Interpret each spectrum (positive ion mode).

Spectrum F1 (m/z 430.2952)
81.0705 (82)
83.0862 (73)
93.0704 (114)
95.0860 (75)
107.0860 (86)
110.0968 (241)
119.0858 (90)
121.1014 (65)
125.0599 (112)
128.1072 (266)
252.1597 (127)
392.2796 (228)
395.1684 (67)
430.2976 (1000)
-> Composition C26H40NO4+; not identified further. Retention time: 414 s.
Peaks:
  m/z 430.2976 C26H40NO4+ (precursor)
  m/z 252.1597 C14H22NO3+
  m/z 128.1072 C7H14NO+
  m/z 125.0599 C7H9O2+
  m/z 121.1014 C9H13+
  m/z 119.0858 C9H11+
  m/z 110.0968 C7H12N+
  m/z 107.0860 C8H11+
  m/z 95.0860 C7H11+
  m/z 93.0704 C7H9+
  m/z 83.0862 C6H11+
  m/z 81.0705 C6H9+

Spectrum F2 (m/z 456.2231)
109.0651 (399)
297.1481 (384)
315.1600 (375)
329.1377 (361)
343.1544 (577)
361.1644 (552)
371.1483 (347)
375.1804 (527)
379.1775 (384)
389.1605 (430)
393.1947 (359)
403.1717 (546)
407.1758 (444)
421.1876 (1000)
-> Ion C22H34NO9+, likely [M+NH4]+ of C22H30O9; structure open. Retention time: 414 s.
Peaks:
  m/z 421.1876 C22H29O8+ (H2O + NH3 lost)
  m/z 389.1605 C21H25O7+ (CH9NO2 lost)
  m/z 379.1775 C20H27O7+ (C2H7NO2 lost)
  m/z 375.1804 C21H27O6+ (CH7NO3 lost)
  m/z 343.1544 C20H23O5+
  m/z 315.1600 C19H23O4+
  m/z 109.0651 C7H9O+

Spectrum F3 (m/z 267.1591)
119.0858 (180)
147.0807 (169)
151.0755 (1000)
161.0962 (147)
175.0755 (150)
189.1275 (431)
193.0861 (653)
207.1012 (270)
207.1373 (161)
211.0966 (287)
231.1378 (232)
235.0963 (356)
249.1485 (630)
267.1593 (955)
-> Composition C15H23O4+; not identified further. Retention time: 414 s.
Peaks:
  m/z 267.1593 C15H23O4+ (precursor)
  m/z 249.1485 C15H21O3+ (H2O lost)
  m/z 231.1378 C15H19O2+ (2 H2O lost)
  m/z 211.0966 C11H15O4+ (C4H8 lost)
  m/z 193.0861 C11H13O3+ (C4H10O lost)
  m/z 189.1275 C13H17O+ (C2H6O3 lost)
  m/z 161.0962 C11H13O+
  m/z 151.0755 C9H11O2+
  m/z 147.0807 C10H11O+
  m/z 119.0858 C9H11+

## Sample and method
Source given for the study: environmental samples
Acquired on: Q Exactive
Preparation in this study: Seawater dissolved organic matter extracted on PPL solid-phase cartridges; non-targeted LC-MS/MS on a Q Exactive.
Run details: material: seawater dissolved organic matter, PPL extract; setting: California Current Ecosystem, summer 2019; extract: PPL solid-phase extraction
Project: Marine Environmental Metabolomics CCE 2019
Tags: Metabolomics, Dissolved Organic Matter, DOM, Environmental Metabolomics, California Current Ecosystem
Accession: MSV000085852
